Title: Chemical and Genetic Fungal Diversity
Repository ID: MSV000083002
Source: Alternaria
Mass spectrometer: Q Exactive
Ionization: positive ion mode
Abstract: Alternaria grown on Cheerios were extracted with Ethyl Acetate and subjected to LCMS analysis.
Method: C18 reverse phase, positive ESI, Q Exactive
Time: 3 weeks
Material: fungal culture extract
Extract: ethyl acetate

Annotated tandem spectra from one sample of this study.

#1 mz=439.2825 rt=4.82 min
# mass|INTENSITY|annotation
137.1321|100.0|C10H17+
181.1581|29.0|C12H21O+
107.0852|24.0|C8H11+
121.1008|21.9|
257.1164|19.2|C16H17O3+
439.2831|18.2|C28H39O4+ precursor
95.0853|17.5|C7H11+
81.0697|16.7|C6H9+
258.1237|13.4|C16H18O3+•
163.1476|12.8|C12H19+
173.0956|12.6|C12H13O+
83.0853|10.7|C6H11+
93.0697|10.3|C7H9+
135.1165|9.7|C10H15+
187.0749|9.3|C12H11O2+
57.0700|9.0|C4H9+
109.1009|8.4|C8H13+
69.0698|8.1|C5H9+
ID: The ion is C28H39O4+. Confidence 0.97.

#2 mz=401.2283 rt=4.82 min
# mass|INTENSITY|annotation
401.2283|100.0|C22H34NaO5+ precursor
247.1661|77.1|C14H24NaO2+
177.0517|5.9|C8H10NaO3+
248.1696|5.7|
ID: Likely formula C22H34O5 ([M+Na]+, ion C22H34NaO5+). Class: Prenol lipids. Confidence 1.00.
Ranked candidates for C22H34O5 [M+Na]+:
- Tricycloalternarene 7b, COC1CCC2=C(CC3C(C(C)CCC(O)C(C)(C)O)=CCC3(C)O2)C1=O: 0.09
- Tricycloalternarene 7a, COC1CCC(=O)C2=C1OC1(C)CC=C(C(C)CCC(O)C(C)(C)O)C1C2: 0.07
- not listed: 0.84

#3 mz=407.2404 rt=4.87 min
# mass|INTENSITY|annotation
407.2399|100.0|C23H35O6+ precursor
123.0437|22.7|C7H7O2+
109.1009|21.2|C8H13+
329.2100|20.1|C21H29O3+ (C2H6O3 lost)
311.1997|14.9|C21H27O2+ (C2H8O4 lost)
189.1633|13.4|C14H21+
119.0853|10.4|C9H11+
147.1164|9.9|C11H15+
347.2206|9.6|C21H31O4+ (C2H4O2 lost)
121.1009|8.8|
371.2205|8.6|C23H31O4+ (2 H2O lost)
145.1008|8.6|C11H13+
81.0697|8.0|C6H9+
141.0542|7.9|C7H9O3+
187.1476|7.2|C14H19+
95.0489|7.0|C6H7O+
107.0853|7.0|C8H11+
133.1008|7.0|C10H13+
ID: Likely formula C23H34O6 ([M+H]+, ion C23H35O6+). Class: Prenol lipids. Confidence 0.94.

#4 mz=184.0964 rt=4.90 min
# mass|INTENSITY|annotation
184.0960|100.0|C9H14NO3+ precursor
139.0750|45.3|C8H11O2+ (CH3NO lost)
125.0594|35.0|C7H9O2+ (C2H5NO lost)
167.0698|27.0|C9H11O3+ (NH3 lost)
141.0542|13.8|C7H9O3+ (C2H5N lost)
166.0853|11.1|C9H12NO2+ (H2O lost)
81.0697|8.6|C6H9+
121.1009|7.3|
97.0646|5.8|C6H9O+ (C3H5NO2 lost)
157.0855|5.7|C8H13O3+ (HCN lost)
123.0436|5.5|C7H7O2+ (C2H7NO lost)
121.0645|5.1|C8H9O+ (CH5NO2 lost)
167.1063|5.0|
93.0697|5.0|C7H9+ (C2H5NO3 lost)
165.0906|4.9|
72.0806|4.4|C4H10N+
142.0860|4.3|C7H12NO2+ (C2H2O lost)
111.0437|4.1|C6H7O2+ (C3H7NO lost)
ID: Likely formula C9H13NO3 ([M+H]+, ion C9H14NO3+). Confidence 0.93.
Ranked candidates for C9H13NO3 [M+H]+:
- 3-Aipta, CC(=O)C1=C(O)C(C(C)C)NC1=O: 0.20
- not listed: 0.80

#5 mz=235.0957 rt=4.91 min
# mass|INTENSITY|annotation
235.0957|100.0|C13H15O4+ precursor
191.0698|54.9|C11H11O3+ (C2H4O lost)
217.0854|42.0|C13H13O3+ (H2O lost)
189.0906|16.2|C12H13O2+ (CH2O2 lost)
175.0749|13.2|C11H11O2+ (C2H4O2 lost)
161.0956|8.1|C11H13O+ (C2H2O3 lost)
185.0593|7.1|C12H9O2+ (CH6O2 lost)
174.0671|4.7|
192.0732|4.1|
218.0887|3.3|
175.1110|2.8|
151.0387|2.6|C8H7O3+ (C5H8O lost)
207.0645|2.5|C11H11O4+ (C2H4 lost)
119.0852|2.4|C9H11+
161.1319|2.1|
133.1008|1.9|
175.1475|1.8|
217.0497|1.8|
ID: Likely formula C13H14O4 ([M+H]+, ion C13H15O4+). Confidence 0.82.

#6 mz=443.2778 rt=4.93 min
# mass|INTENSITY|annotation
407.2565|100.0|C27H35O3+ (2 H2O lost)
425.2670|84.2|C27H37O4+ (H2O lost)
283.1684|77.1|C19H23O2+
443.2771|48.3|C27H39O5+ precursor
85.0645|35.3|C5H9O+
367.2253|34.2|C24H31O3+ (C3H8O2 lost)
113.0593|30.0|C6H9O2+
311.1993|28.2|C21H27O2+
408.2599|18.1|
389.2459|17.8|C27H33O2+ (3 H2O lost)
426.2701|13.8|
243.1354|11.5|
95.0489|11.3|C6H7O+
67.0542|10.0|C5H7+
265.1584|10.0|C19H21O+
284.1719|9.9|
123.0800|9.8|C8H11O+
313.2151|9.6|C21H29O2+
ID: The ion is C27H39O5+. Confidence 1.00.

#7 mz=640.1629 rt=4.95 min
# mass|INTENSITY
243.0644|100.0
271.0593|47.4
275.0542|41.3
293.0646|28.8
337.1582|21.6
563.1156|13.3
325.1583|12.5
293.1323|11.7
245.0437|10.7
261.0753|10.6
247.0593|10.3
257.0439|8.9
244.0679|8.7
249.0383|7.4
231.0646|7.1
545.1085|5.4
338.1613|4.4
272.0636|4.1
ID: Unknown.

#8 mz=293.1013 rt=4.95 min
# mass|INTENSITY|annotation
257.0800|100.0|C15H13O4+ (2 H2O lost)
275.0905|26.7|C15H15O5+ (H2O lost)
229.0852|24.5|C14H13O3+ (CH2O2 + H2O lost)
239.0694|8.0|C15H11O3+ (3 H2O lost)
201.0904|7.7|C13H13O2+ (C2H4O4 lost)
258.0833|7.7|
213.0903|5.3|C14H13O2+ (CH4O4 lost)
231.1007|4.1|C14H15O3+ (CH2O3 lost)
211.0748|4.1|C14H11O2+ (CH6O4 lost)
197.0592|3.3|C13H9O2+ (C2H8O4 lost)
293.1008|3.3|C15H17O6+ precursor
ID: C15H16O6, seen as [M+H]+. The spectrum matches Altenuene, COc1cc(O)c2c(c1)C1=CC(O)C(O)CC1(C)OC2=O (MSI level 2). (Benzopyrans)
